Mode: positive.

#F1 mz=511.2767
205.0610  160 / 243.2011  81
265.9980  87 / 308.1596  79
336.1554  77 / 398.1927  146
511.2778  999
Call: Unassigned. tR 3.1 min.

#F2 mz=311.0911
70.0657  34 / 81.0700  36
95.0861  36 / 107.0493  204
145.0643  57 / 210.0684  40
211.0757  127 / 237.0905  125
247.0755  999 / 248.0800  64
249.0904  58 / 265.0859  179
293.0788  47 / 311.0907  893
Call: Ion C18H15O5+, likely [M+H]+ of C18H14O5; structure open. tR 3.2 min.
Assigned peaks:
107.0493: C7H7O+
145.0643: C10H9O+
211.0757: C14H11O2+
237.0905: C16H13O2+
247.0755: C17H11O2+
249.0904: C17H13O2+
265.0859: C17H13O3+
311.0907: C18H15O5+ (precursor)

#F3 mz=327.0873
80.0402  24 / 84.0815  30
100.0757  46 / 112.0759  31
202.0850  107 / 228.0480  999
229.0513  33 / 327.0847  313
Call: Unassigned. tR 3.2 min.

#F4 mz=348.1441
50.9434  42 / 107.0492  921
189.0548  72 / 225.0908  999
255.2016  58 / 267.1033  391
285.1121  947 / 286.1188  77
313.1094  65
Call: Ion C18H22NO6+, likely [M+NH4]+ of C18H18O6; structure open. tR 3.3 min.
Assigned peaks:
107.0492: C7H7O+
189.0548: C11H9O3+
225.0908: C15H13O2+
285.1121: C17H17O4+

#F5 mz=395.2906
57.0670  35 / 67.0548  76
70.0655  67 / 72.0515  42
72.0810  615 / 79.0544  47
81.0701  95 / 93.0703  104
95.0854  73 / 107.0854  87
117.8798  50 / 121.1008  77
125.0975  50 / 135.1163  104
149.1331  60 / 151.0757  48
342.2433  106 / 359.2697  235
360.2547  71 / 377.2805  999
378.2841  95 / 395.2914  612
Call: Ion C22H39N2O4+, likely [M+H]+ of C22H38N2O4; structure open. tR 3.3 min.
Assigned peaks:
67.0548: C5H7+
70.0655: C4H8N+
72.0810: C4H10N+
79.0544: C6H7+
81.0701: C6H9+
93.0703: C7H9+
95.0854: C7H11+
107.0854: C8H11+
121.1008: C9H13+
135.1163: C10H15+
149.1331: C11H17+
151.0757: C9H11O2+
342.2433: C22H32NO2+
359.2697: C22H35N2O2+
360.2547: C22H34NO3+
377.2805: C22H37N2O3+
395.2914: C22H39N2O4+ (precursor)

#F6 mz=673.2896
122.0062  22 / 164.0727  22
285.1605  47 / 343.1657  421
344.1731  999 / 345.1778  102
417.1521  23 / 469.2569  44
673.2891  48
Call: No annotation. tR 3.4 min.

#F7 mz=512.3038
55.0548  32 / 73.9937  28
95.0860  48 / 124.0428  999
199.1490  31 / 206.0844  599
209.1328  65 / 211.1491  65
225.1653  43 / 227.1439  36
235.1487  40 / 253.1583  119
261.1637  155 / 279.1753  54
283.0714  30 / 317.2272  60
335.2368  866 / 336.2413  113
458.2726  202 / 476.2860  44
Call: Ion C27H46NO6S+, likely [M+H]+ of C27H45NO6S; structure open. tR 3.4 min.
Chance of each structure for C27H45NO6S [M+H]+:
CC(CCC(=O)NCCS(C)(=O)=O)C1CCC2C3C(=O)CC4CC(O)CCC4(C)C3CC(O)C12C (in silico), p=0.18
not listed, p=0.82
Assigned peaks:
95.0860: C7H11+
124.0428: C3H10NO2S+
206.0844: C8H16NO3S+
209.1328: C16H17+
211.1491: C16H19+
253.1583: C18H21O+
261.1637: C20H21+
279.1753: C20H23O+
317.2272: C24H29+
335.2368: C24H31O+
458.2726: C27H40NO3S+

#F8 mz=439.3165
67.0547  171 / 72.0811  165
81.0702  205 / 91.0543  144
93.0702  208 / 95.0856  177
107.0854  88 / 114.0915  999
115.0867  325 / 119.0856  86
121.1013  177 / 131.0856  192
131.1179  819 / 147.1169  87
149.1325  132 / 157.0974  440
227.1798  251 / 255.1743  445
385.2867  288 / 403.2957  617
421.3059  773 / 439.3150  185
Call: Ion C24H43N2O5+, likely [M+H]+ of C24H42N2O5; structure open. tR 3.5 min.
Assigned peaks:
67.0547: C5H7+
72.0811: C4H10N+
81.0702: C6H9+
91.0543: C7H7+
93.0702: C7H9+
95.0856: C7H11+
107.0854: C8H11+
114.0915: C6H12NO+
115.0867: C5H11N2O+
119.0856: C9H11+
121.1013: C9H13+
131.0856: C10H11+
131.1179: C6H15N2O+
147.1169: C11H15+
149.1325: C11H17+
157.0974: C7H13N2O2+
227.1798: C17H23+
385.2867: C24H37N2O2+
403.2957: C24H39N2O3+
421.3059: C24H41N2O4+
439.3150: C24H43N2O5+ (precursor)

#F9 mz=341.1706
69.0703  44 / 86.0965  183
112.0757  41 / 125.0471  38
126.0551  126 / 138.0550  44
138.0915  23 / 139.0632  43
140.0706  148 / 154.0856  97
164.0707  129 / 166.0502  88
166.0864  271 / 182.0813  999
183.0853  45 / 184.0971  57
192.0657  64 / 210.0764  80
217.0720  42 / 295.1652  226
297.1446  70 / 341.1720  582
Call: Ion formula C16H25N2O6+; adduct and structure open. tR 3.5 min.
Assigned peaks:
69.0703: C5H9+
86.0965: C5H12N+
112.0757: C6H10NO+
126.0551: C6H8NO2+
138.0550: C7H8NO2+
140.0706: C7H10NO2+
154.0856: C8H12NO2+
164.0707: C9H10NO2+
166.0502: C8H8NO3+
166.0864: C9H12NO2+
182.0813: C9H12NO3+
184.0971: C9H14NO3+
192.0657: C10H10NO3+
210.0764: C10H12NO4+
295.1652: C15H23N2O4+
297.1446: C14H21N2O5+
341.1720: C16H25N2O6+ (precursor)

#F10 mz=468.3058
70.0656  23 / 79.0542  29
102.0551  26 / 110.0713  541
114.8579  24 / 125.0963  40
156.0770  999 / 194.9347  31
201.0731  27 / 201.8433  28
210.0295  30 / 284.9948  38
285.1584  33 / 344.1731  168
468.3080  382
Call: Ion C24H42N3O6+, likely [M+H]+ of C24H41N3O6; structure open. tR 3.6 min.
Assigned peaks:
110.0713: C5H8N3+
125.0963: C8H13O+
156.0770: C6H10N3O2+
468.3080: C24H42N3O6+ (precursor)

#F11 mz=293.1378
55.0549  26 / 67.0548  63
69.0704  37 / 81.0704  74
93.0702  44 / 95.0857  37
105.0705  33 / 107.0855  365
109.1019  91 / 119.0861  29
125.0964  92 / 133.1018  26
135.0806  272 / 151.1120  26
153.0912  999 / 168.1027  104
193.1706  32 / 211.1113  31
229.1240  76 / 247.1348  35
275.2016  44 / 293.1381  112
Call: Ion C16H21O5+, likely [M+H]+ of C16H20O5; structure open. tR 3.6 min.
Assigned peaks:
67.0548: C5H7+
81.0704: C6H9+
93.0702: C7H9+
107.0855: C8H11+
109.1019: C8H13+
125.0964: C8H13O+
135.0806: C9H11O+
153.0912: C9H13O2+
293.1381: C16H21O5+ (precursor)

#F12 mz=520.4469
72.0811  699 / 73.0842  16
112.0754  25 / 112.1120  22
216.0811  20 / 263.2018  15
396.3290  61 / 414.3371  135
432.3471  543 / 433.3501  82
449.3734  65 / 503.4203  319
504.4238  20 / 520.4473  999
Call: Ion C31H58N3O3+, likely [M+H]+ of C31H57N3O3; structure open. tR 3.7 min.
Chance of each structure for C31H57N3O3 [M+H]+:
CC(CCC(=O)NCCCNCCCCN)C1CCC2C3CC(O)C4CC(O)CCC4(C)C3CCC12C (in silico), p=0.13
CC(CCC(=O)NCCCCNCCCN)C1CCC2C3CCC4CC(O)CCC4(C)C3CC(O)C12C (in silico), p=0.06
CC(CCC(=O)NCCCNCCCCN)C1CCC2C3C(O)CC4CC(O)CCC4(C)C3CCC12C (in silico), p=0.03
not listed, p=0.78
Assigned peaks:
72.0811: C4H10N+
432.3471: C27H46NO3+
449.3734: C27H49N2O3+
503.4203: C31H55N2O3+
520.4473: C31H58N3O3+ (precursor)

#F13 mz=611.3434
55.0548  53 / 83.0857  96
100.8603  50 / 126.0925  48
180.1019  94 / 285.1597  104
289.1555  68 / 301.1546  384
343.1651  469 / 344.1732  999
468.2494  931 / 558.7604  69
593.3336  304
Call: Ion C33H47N4O7+, likely [M+H]+ of C33H46N4O7; structure open. tR 3.7 min.
Assigned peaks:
55.0548: C4H7+
83.0857: C6H11+
180.1019: C10H14NO2+
285.1597: C17H21N2O2+
289.1555: C16H21N2O3+
301.1546: C17H21N2O3+
343.1651: C19H23N2O4+
344.1732: C19H24N2O4+•
468.2494: C26H34N3O5+
593.3336: C33H45N4O6+

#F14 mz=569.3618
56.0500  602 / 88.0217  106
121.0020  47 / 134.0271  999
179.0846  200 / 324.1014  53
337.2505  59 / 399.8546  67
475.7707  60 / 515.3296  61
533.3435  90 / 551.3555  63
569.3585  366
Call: Ion C30H53N2O6S+, likely [M+H]+ of C30H52N2O6S; structure open. Likely class: Steroids and steroid derivatives. tR 3.7 min.
Assigned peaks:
56.0500: C3H6N+
88.0217: C3H6NS+
134.0271: C4H8NO2S+
179.0846: C6H15N2O2S+
515.3296: C30H47N2O3S+
533.3435: C30H49N2O4S+
569.3585: C30H53N2O6S+ (precursor)

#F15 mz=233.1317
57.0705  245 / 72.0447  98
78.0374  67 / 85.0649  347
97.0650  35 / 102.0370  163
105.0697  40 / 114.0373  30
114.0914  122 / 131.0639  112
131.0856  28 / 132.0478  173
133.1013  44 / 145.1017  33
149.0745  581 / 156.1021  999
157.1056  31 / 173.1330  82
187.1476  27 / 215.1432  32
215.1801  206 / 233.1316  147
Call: Ion C10H21N2O2S+, likely [M+H]+ of C10H20N2O2S; structure open. Likely class: Carboxylic acids and derivatives. tR 3.8 min.
Chance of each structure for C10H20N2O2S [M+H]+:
CCC(C)C(=O)NCCC(=O)NCCS (in silico), p=0.15
not listed, p=0.85
Assigned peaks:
57.0705: C4H9+
72.0447: C3H6NO+
78.0374: C2H8NS+
85.0649: C5H9O+
102.0370: C4H8NS+
105.0697: C8H9+
114.0914: C6H12NO+
131.0639: C5H11N2S+
132.0478: C5H10NOS+
133.1013: C10H13+
149.0745: C5H13N2OS+
156.1021: C8H14NO2+
233.1316: C10H21N2O2S+ (precursor)

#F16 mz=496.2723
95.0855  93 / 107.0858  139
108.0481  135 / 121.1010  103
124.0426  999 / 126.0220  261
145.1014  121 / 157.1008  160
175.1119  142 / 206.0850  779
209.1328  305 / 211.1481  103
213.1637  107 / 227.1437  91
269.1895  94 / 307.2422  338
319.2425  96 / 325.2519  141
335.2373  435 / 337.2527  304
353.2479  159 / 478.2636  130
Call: Ion formula C26H42NO6S+; adduct and structure open. tR 3.8 min.
Assigned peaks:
95.0855: C7H11+
107.0858: C8H11+
108.0481: C3H10NOS+
121.1010: C9H13+
124.0426: C3H10NO2S+
126.0220: C2H8NO3S+
145.1014: C11H13+
157.1008: C12H13+
175.1119: C12H15O+
206.0850: C8H16NO3S+
209.1328: C16H17+
211.1481: C16H19+
213.1637: C16H21+
227.1437: C16H19O+
269.1895: C19H25O+
307.2422: C23H31+
319.2425: C24H31+
325.2519: C23H33O+
335.2373: C24H31O+
337.2527: C24H33O+
353.2479: C24H33O2+
478.2636: C26H40NO5S+

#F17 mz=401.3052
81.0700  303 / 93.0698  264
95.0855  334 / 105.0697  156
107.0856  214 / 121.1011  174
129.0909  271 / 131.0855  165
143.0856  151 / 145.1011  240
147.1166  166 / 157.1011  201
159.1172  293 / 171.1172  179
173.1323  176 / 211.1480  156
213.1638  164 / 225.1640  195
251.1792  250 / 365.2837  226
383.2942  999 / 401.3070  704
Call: Level 3: related to the [M+H]+ ion of Alfaxalone, CC(=O)C1CCC2C3CCC4CC(O)CCC4(C)C3C(=O)CC12C, with +C5H8 (+68.0626 Da). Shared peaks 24, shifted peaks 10. Likely C26H40O3, observed as [M+H]+. Treat the relationship as a lead only. tR 3.9 min.
Assigned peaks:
81.0700: C6H9+
93.0698: C7H9+
95.0855: C7H11+
105.0697: C8H9+
107.0856: C8H11+
121.1011: C9H13+
131.0855: C10H11+
143.0856: C11H11+
145.1011: C11H13+
147.1166: C11H15+
157.1011: C12H13+
159.1172: C12H15+
171.1172: C13H15+
173.1323: C13H17+
211.1480: C16H19+
213.1638: C16H21+
225.1640: C17H21+
365.2837: C26H37O+
383.2942: C26H39O2+
401.3070: C26H41O3+ (precursor)

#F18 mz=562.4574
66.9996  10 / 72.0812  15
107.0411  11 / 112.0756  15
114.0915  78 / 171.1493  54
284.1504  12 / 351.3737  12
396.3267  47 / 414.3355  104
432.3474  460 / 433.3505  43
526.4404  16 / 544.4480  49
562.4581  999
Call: N-acetyl-spermidine-CDCA, CC(=O)NCCCCNCCCNC(=O)CCC(C)C1CCC2C3C(O)CC4CC(O)CCC4(C)C3CCC12C or a close isomer (C33H59N3O4, [M+H]+). tR 4.0 min.
Chance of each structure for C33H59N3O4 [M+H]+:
CC(=O)NCCCCNCCCNC(=O)CCC(C)C1CCC2C3CCC4CC(O)CCC4(C)C3CC(O)C12C, p=0.18
CC(=O)NCCCCNCCCNC(=O)CCC(C)C1CCC2C3CC(O)C4CC(O)CCC4(C)C3CCC12C, p=0.15
N-acetyl-spermidine-CDCA, CC(=O)NCCCCNCCCNC(=O)CCC(C)C1CCC2C3C(O)CC4CC(O)CCC4(C)C3CCC12C, p=0.11
not listed, p=0.56
Assigned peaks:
114.0915: C6H12NO+
171.1493: C9H19N2O+
414.3355: C27H44NO2+
432.3474: C27H46NO3+
544.4480: C33H58N3O3+
562.4581: C33H60N3O4+ (precursor)

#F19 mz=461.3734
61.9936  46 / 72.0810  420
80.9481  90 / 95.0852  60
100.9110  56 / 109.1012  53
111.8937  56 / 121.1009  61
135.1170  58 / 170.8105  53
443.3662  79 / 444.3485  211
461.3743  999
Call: Ion formula C28H49N2O3+; adduct and structure open. tR 4.1 min.
Assigned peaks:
72.0810: C4H10N+
95.0852: C7H11+
109.1012: C8H13+
121.1009: C9H13+
135.1170: C10H15+
444.3485: C28H46NO3+
461.3743: C28H49N2O3+ (precursor)

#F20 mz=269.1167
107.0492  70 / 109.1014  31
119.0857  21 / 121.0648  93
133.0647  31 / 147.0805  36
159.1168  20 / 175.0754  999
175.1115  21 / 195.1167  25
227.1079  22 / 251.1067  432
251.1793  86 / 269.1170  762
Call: Ion formula C17H17O3+; adduct and structure open. tR 4.1 min.
Assigned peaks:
107.0492: C7H7O+
121.0648: C8H9O+
175.0754: C11H11O2+
251.1067: C17H15O2+
269.1170: C17H17O3+ (precursor)

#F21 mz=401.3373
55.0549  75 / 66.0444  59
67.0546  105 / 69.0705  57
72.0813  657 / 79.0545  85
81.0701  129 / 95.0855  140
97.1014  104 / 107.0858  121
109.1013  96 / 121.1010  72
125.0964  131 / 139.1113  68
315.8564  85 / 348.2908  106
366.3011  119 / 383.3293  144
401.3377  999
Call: Ion C22H45N2O4+, likely [M+H]+ of C22H44N2O4; structure open. tR 4.2 min.
Assigned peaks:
55.0549: C4H7+
67.0546: C5H7+
69.0705: C5H9+
72.0813: C4H10N+
79.0545: C6H7+
81.0701: C6H9+
95.0855: C7H11+
97.1014: C7H13+
107.0858: C8H11+
109.1013: C8H13+
121.1010: C9H13+
125.0964: C8H13O+
139.1113: C9H15O+
348.2908: C22H38NO2+
366.3011: C22H40NO3+
401.3377: C22H45N2O4+ (precursor)

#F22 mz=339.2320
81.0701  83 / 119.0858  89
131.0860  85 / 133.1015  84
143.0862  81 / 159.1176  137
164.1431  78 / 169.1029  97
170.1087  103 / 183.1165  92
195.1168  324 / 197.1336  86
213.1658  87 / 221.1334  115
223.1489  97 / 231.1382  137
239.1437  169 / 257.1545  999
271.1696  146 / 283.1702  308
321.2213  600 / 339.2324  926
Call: Best ion formula, uncertain: C23H31O2+. tR 4.2 min.
Assigned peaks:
81.0701: C6H9+
119.0858: C9H11+
131.0860: C10H11+
133.1015: C10H13+
143.0862: C11H11+
159.1176: C12H15+
170.1087: C13H14+•
183.1165: C14H15+
195.1168: C15H15+
221.1334: C17H17+
223.1489: C17H19+
231.1382: C15H19O2+
239.1437: C17H19O+
257.1545: C17H21O2+
271.1696: C18H23O2+
283.1702: C19H23O2+
321.2213: C23H29O+
339.2324: C23H31O2+ (precursor)

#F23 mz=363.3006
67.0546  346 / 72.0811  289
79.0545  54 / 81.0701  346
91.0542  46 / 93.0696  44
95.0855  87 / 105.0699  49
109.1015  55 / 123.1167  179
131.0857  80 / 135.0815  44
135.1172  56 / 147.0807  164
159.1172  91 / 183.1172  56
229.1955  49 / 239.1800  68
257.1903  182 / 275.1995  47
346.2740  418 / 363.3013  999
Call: Ion C22H39N2O2+, likely [M+H]+ of C22H38N2O2; structure open. tR 4.4 min.
Assigned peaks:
67.0546: C5H7+
72.0811: C4H10N+
79.0545: C6H7+
81.0701: C6H9+
91.0542: C7H7+
93.0696: C7H9+
95.0855: C7H11+
105.0699: C8H9+
109.1015: C8H13+
123.1167: C9H15+
131.0857: C10H11+
135.0815: C9H11O+
135.1172: C10H15+
147.0807: C10H11O+
159.1172: C12H15+
183.1172: C14H15+
229.1955: C17H25+
275.1995: C18H27O2+
346.2740: C22H36NO2+
363.3013: C22H39N2O2+ (precursor)

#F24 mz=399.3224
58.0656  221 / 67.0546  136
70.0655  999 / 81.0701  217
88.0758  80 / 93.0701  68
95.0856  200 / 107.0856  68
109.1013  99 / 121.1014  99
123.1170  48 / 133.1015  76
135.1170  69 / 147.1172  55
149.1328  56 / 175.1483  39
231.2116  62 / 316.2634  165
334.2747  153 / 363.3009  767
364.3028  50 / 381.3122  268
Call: Ion C22H43N2O4+, likely [M+H]+ of C22H42N2O4; structure open. tR 4.5 min.
Assigned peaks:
58.0656: C3H8N+
67.0546: C5H7+
70.0655: C4H8N+
81.0701: C6H9+
88.0758: C4H10NO+
93.0701: C7H9+
95.0856: C7H11+
107.0856: C8H11+
109.1013: C8H13+
121.1014: C9H13+
123.1170: C9H15+
133.1015: C10H13+
135.1170: C10H15+
147.1172: C11H15+
149.1328: C11H17+
316.2634: C21H34NO+
334.2747: C21H36NO2+
363.3009: C22H39N2O2+
381.3122: C22H41N2O3+

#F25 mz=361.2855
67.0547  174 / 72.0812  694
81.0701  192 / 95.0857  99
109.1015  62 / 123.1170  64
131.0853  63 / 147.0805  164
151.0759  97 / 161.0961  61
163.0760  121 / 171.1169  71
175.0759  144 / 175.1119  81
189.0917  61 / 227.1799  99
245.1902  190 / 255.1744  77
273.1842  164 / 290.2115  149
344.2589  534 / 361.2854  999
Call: Ion formula C22H37N2O2+; adduct and structure open. tR 4.5 min.
Assigned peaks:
67.0547: C5H7+
72.0812: C4H10N+
81.0701: C6H9+
95.0857: C7H11+
109.1015: C8H13+
123.1170: C9H15+
131.0853: C10H11+
147.0805: C10H11O+
151.0759: C9H11O2+
161.0961: C11H13O+
163.0760: C10H11O2+
171.1169: C13H15+
175.0759: C11H11O2+
175.1119: C12H15O+
189.0917: C12H13O2+
227.1799: C17H23+
245.1902: C17H25O+
273.1842: C18H25O2+
290.2115: C18H28NO2+
344.2589: C22H34NO2+
361.2854: C22H37N2O2+ (precursor)

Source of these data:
Sample origin: Rattus norvegicus
Mass spectrometer: Q Exactive
Preparation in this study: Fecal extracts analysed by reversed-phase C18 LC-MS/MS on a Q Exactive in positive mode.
Run details: treatment: prebiotic diet; material: feces
Dataset: ONR Primary - Rat - fecal
Keywords: ONR, Stool, metabolomics, sleep, GNPS
MassIVE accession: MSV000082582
